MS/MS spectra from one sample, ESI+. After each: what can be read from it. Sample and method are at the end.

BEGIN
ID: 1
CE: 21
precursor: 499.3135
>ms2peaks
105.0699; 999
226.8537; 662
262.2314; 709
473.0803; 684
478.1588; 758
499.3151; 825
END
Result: Not annotated. Eluted at 3.5 min.

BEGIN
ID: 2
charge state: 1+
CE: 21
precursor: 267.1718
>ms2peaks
98.9841; 999 H4O4P+ (C12H24 lost)
119.9490; 112
155.0468; 279 C4H12O4P+ (C8H16 lost)
190.8794; 105
211.1091; 251 C8H20O4P+ (C4H8 lost)
267.1725; 553 C12H28O4P+ (precursor)
END
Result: C12H27O4P, seen as [M+H]+; assigned to Tributyl phosphate, CCCCOP(=O)(OCCCC)OCCCC. Class: Organic phosphoric acids and derivatives. Eluted at 3.3 min.
Structure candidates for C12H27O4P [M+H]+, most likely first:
- Tributyl phosphate, CCCCOP(=O)(OCCCC)OCCCC (0.91)
- none of these (0.09)

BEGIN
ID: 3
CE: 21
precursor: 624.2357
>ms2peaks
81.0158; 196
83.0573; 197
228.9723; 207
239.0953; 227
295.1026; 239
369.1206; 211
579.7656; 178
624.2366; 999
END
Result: Unknown. Eluted at 3.4 min.

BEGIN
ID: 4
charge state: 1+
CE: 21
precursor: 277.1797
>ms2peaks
51.0700; 40
73.9019; 37
221.1164; 50 C13H17O3+ (C4H8 lost)
235.1696; 77 C15H23O2+ (C2H2O lost)
277.1797; 999 C17H25O3+ (precursor)
END
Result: The ion is C17H25O3+. Eluted at 2.7 min.

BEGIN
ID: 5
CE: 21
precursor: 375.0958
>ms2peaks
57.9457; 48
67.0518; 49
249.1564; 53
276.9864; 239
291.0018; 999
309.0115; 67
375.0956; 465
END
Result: Not annotated. Eluted at 2.4 min.

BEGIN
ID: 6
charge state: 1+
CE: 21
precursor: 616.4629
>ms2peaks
115.0753; 61 C6H11O2+
117.0910; 363 C6H13O2+
175.1329; 237 C9H19O3+
192.8463; 60
233.1752; 126 C12H25O4+
535.7875; 59
580.0917; 65
599.4346; 132 C30H63O11+ (NH3 lost)
616.4628; 999 C30H66NO11+ (precursor)
END
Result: PPG (10), CC(O)COC(C)COC(C)COC(C)COC(C)COC(C)COC(C)COC(C)COC(C)COC(C)CO or a close isomer (C30H62O11, [M+NH4]+). Class: Organooxygen compounds. Eluted at 2.5 min.
Structure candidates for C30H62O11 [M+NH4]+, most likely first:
- PPG (10), CC(O)COC(C)COC(C)COC(C)COC(C)COC(C)COC(C)COC(C)COC(C)COC(C)CO (0.46)
- CC(O)COC(C)COC(C)COC(C)COC(C)COCC(C)OCC(C)OCC(C)OCC(C)OCC(C)O (0.10)
- none of these (0.44)

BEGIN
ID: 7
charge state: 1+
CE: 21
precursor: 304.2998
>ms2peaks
57.0567; 10
141.9109; 9
212.2372; 35 C14H30N+ (C7H8 lost)
291.0020; 10
304.2997; 999 C21H38N+ (precursor)
END
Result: The ion is C21H38N+. Class: Benzene and substituted derivatives. Eluted at 2.5 min.

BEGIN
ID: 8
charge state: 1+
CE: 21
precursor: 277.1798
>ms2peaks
69.0566; 31
192.8588; 33
215.2285; 28
221.1164; 76 C13H17O3+ (C4H8 lost)
235.1689; 79 C15H23O2+ (C2H2O lost)
277.1797; 999 C17H25O3+ (precursor)
END
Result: The ion is C17H25O3+. Eluted at 2.9 min.

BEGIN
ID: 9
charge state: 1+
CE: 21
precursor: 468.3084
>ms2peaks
104.1071; 295 C5H14NO+
184.0735; 739 C5H15NO4P+
259.2069; 58
358.0469; 63
450.2971; 84 C22H45NO6P+ (H2O lost)
468.3086; 999 C22H47NO7P+ (precursor)
END
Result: LPC 14:0, C22H46NO7P, [M+H]+; lysophosphatidylcholine by its class-specific fragments. Eluted at 3.4 min.

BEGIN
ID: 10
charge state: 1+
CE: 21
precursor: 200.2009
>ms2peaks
50.9694; 23
74.0966; 47 C4H12N+ (C8H14O lost)
110.0755; 22
130.0930; 22
140.1434; 224 C9H18N+ (C3H8O lost)
200.2011; 999 C12H26NO+ (precursor)
END
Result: The ion is C12H26NO+. Eluted at 2.5 min.

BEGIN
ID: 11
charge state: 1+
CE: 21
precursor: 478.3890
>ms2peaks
88.1122; 999 C5H14N+
90.1129; 234
215.8005; 224
231.0150; 232
410.0180; 249
END
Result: The ion is C29H52NO4+. Class: Steroids and steroid derivatives. Eluted at 2.4 min.

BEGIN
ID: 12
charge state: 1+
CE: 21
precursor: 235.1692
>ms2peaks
54.0212; 10
57.0699; 15 C4H9+ (C11H14O2 lost)
61.9141; 9
64.0606; 10
168.1252; 11
179.1069; 29 C11H15O2+ (C4H8 lost)
235.1694; 999 C15H23O2+ (precursor)
END
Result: Ion C15H23O2+, likely [M+H]+ of C15H22O2; structure open. Eluted at 2.5 min.
Structure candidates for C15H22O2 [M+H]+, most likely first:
- 3,5-Ditert-butyl-4-hydroxybenzaldehyde, CC(C)(C)c1cc(C=O)cc(C(C)(C)C)c1O (0.35)
- 3,5-Di-tert-butylsalicylaldehyde, CC(C)(C)c1cc(C=O)c(O)c(C(C)(C)C)c1 (0.07)
- none of these (0.58)

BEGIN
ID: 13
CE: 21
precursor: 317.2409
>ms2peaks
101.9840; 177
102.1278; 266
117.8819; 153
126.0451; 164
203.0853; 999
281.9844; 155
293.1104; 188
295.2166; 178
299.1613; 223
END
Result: Not annotated. Eluted at 3.5 min.

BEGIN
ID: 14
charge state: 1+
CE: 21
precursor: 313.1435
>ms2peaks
80.9477; 157
91.0543; 158 C7H7+
127.1557; 136
145.9261; 129
147.8319; 145
203.0856; 999 C16H11+ (C3H10O4 lost)
229.1652; 137
END
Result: The ion is C19H21O4+. Eluted at 3.0 min.

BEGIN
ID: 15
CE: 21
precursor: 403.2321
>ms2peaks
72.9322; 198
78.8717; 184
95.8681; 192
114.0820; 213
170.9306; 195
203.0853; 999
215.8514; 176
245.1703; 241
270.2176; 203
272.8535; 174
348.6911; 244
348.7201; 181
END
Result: Unassigned. Eluted at 3.4 min.

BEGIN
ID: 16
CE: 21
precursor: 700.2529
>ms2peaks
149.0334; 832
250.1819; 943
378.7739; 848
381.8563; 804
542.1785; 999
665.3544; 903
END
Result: Not annotated. Eluted at 2.7 min.

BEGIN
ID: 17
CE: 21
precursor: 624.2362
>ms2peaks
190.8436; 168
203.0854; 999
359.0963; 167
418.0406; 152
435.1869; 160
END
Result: Unknown. Eluted at 3.1 min.

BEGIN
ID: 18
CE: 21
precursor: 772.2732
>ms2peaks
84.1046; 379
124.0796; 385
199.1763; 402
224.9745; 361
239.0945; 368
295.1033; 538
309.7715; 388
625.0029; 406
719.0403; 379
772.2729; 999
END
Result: Unknown. Eluted at 2.7 min.

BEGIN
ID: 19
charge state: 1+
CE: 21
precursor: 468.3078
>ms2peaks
54.0352; 74
57.9604; 75
88.9271; 74
94.9346; 68
104.1070; 215 C5H14NO+
184.0737; 485 C5H15NO4P+
309.3533; 81
320.7245; 79
442.7900; 74
450.3002; 159
466.7924; 74
468.3087; 999 C22H47NO7P+ (precursor)
END
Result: [M+H]+ of LPC 14:0, C22H46NO7P (rule-based lipid annotation). Eluted at 3.9 min.

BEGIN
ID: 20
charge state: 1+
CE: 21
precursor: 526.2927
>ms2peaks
61.9057; 118
89.0599; 125
110.0203; 112
385.2741; 999 C25H37O3+ (C2H8NO4P lost)
484.5133; 124
509.3977; 120
526.2922; 472 C27H45NO7P+ (precursor)
END
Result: Level 3: LPE 22:6 | C27H44NO7P | [M+H]+. Eluted at 4.0 min.

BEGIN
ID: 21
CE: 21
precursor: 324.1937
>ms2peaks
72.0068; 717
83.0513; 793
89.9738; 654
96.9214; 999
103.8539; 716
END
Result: No confident match or formula. Eluted at 2.6 min.

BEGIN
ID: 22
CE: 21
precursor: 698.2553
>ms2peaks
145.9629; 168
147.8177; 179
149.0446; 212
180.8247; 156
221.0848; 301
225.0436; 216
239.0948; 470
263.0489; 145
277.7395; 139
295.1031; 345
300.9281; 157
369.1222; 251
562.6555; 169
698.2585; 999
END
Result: Unknown. Eluted at 3.6 min.

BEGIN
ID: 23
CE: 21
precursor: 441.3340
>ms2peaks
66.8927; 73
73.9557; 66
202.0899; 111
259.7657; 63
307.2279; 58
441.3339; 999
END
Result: Not annotated. Eluted at 3.7 min.

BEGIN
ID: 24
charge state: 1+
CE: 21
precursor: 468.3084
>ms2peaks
54.9290; 51
77.1030; 46
104.1068; 282 C5H14NO+
108.9501; 61
110.9838; 55 CH4O4P+
181.0764; 57
184.0732; 474 C5H15NO4P+
316.2904; 57
393.1353; 55
408.7879; 82
427.7548; 55
450.2960; 53
468.3082; 999 C22H47NO7P+ (precursor)
END
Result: Fragments are those of a lysophosphatidylcholine. Mass fits LPC 14:0, C22H46NO7P, as [M+H]+. Eluted at 3.6 min.

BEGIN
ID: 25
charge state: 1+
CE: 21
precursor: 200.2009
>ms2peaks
74.0966; 14 C4H12N+ (C8H14O lost)
140.1434; 141 C9H18N+ (C3H8O lost)
200.2009; 999 C12H26NO+ (precursor)
END
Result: The ion is C12H26NO+. Eluted at 3.2 min.

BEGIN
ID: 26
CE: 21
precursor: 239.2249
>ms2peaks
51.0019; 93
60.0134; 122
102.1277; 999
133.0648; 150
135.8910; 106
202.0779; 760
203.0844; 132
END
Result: Unknown. Eluted at 3.2 min.

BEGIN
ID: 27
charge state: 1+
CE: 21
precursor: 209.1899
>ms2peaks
74.9682; 25
95.0856; 46 C7H11+ (C7H14O lost)
100.9231; 25
149.0236; 47
149.1323; 32 C11H17+ (C3H8O lost)
153.1276; 52 C10H17O+ (C4H8 lost)
167.1587; 29
209.1900; 999 C14H25O+ (precursor)
END
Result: The ion is C14H25O+. Eluted at 3.0 min.
Structure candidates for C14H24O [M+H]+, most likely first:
- 2-[2-(4-methylcyclohex-3-en-1-yl)propyl]oxolane, CC1=CCC(C(C)CC2CCCO2)CC1 (0.12)
- 2,3,3,5,5-pentamethyl-2-prop-2-enylcyclohexan-1-one, C=CCC1(C)C(=O)CC(C)(C)CC1(C)C (0.05)
- 2,6-ditert-butylcyclohex-2-en-1-one, CC(C)(C)C1=CCCC(C(C)(C)C)C1=O (0.04)
- none of these (0.79)

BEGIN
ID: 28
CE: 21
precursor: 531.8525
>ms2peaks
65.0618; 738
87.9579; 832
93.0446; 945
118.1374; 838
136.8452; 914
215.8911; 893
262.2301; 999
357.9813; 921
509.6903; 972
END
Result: No confident match or formula. Eluted at 2.8 min.

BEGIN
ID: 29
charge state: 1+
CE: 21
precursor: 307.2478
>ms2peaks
57.0698; 121 C4H9+
59.0491; 999 C3H7O+
63.0917; 71
80.9479; 159
115.1116; 228 C7H15O+ (C9H20O4 lost)
117.0908; 119 C6H13O2+ (C10H22O3 lost)
127.9081; 73
173.1533; 186 C10H21O2+ (C6H14O3 lost)
203.0854; 460
255.8517; 76
307.2470; 837 C16H35O5+ (precursor)
END
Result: Ion C16H35O5+, likely [M+H]+ of C16H34O5; structure open. Class: Organooxygen compounds. Eluted at 2.5 min.
Structure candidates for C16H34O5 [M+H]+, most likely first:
- CCCCOCC(C)OCC(C)OCC(C)OCC(C)O (0.30)
- 3-[3-[3-(3-butoxypropoxy)propoxy]propoxy]propan-1-ol, CCCCOCCCOCCCOCCCOCCCO (0.24)
- 2-[2-[2-(2-butoxypropoxy)propoxy]propoxy]propan-1-ol, CCCCOC(C)COC(C)COC(C)COC(C)CO (0.05)
- none of these (0.41)

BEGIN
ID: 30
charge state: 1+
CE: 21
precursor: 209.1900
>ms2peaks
50.0144; 14 C4H2+•
83.0858; 20 C6H11+ (C8H14O lost)
94.0459; 14
95.0854; 19 C7H11+ (C7H14O lost)
107.0854; 14 C8H11+ (C6H14O lost)
125.0959; 25 C8H13O+ (C6H12 lost)
135.1169; 17 C10H15+ (C4H10O lost)
149.0236; 21
151.1484; 16 C11H19+ (C3H6O lost)
153.1275; 65 C10H17O+ (C4H8 lost)
191.1795; 22 C14H23+ (H2O lost)
209.1899; 999 C14H25O+ (precursor)
END
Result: The ion is C14H25O+. Eluted at 2.8 min.

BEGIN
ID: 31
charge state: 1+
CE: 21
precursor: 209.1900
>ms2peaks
95.0854; 39 C7H11+ (C7H14O lost)
107.0857; 13 C8H11+ (C6H14O lost)
109.1010; 10 C8H13+ (C6H12O lost)
111.0804; 11 C7H11O+ (C7H14 lost)
125.0960; 24 C8H13O+ (C6H12 lost)
135.1167; 24 C10H15+ (C4H10O lost)
149.0231; 11
151.1480; 19 C11H19+ (C3H6O lost)
153.1273; 57 C10H17O+ (C4H8 lost)
167.1430; 17 C11H19O+ (C3H6 lost)
191.1428; 10
191.1797; 14 C14H23+ (H2O lost)
202.0773; 49
209.1899; 999 C14H25O+ (precursor)
END
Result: The ion is C14H25O+. Eluted at 2.5 min.
Structure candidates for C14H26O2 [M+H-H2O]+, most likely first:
- 2,4,7,9-Tetramethyl-5-decyne-4,7-diol, CC(C)CC(C)(O)C#CC(C)(O)CC(C)C (0.30)
- none of these (0.70)

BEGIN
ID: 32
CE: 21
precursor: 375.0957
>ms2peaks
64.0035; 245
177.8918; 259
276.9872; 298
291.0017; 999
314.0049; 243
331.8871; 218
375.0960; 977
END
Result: Unknown. Eluted at 2.9 min.

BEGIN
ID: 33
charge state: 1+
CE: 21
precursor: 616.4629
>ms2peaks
115.0754; 57 C6H11O2+
117.0911; 330 C6H13O2+
149.0355; 26
175.1328; 183 C9H19O3+
233.1750; 63 C12H25O4+
234.1426; 32
291.2165; 47 C15H31O5+
301.9684; 31
359.0375; 28
559.0823; 33
599.4351; 158 C30H63O11+ (NH3 lost)
616.4630; 999 C30H66NO11+ (precursor)
END
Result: PPG (10), CC(O)COC(C)COC(C)COC(C)COC(C)COC(C)COC(C)COC(C)COC(C)COC(C)CO or a close isomer (C30H62O11, [M+NH4]+). Class: Organooxygen compounds. Eluted at 2.4 min.
Structure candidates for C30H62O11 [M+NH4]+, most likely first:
- PPG (10), CC(O)COC(C)COC(C)COC(C)COC(C)COC(C)COC(C)COC(C)COC(C)COC(C)CO (0.46)
- CC(O)COC(C)COC(C)COC(C)COC(C)COCC(C)OCC(C)OCC(C)OCC(C)OCC(C)O (0.10)
- none of these (0.44)

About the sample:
Organism or sample type: Homo sapiens; human cytomegalovirus
Mass spectrometer: Thermo Orbitrap Exploris 240
Method: positive mode, reversed phase C18
Material: cultured primary fibroblast cells
Strain: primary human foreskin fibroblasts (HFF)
Dose: 100 ug/mL
Time: 72 hours post infection
Treatment: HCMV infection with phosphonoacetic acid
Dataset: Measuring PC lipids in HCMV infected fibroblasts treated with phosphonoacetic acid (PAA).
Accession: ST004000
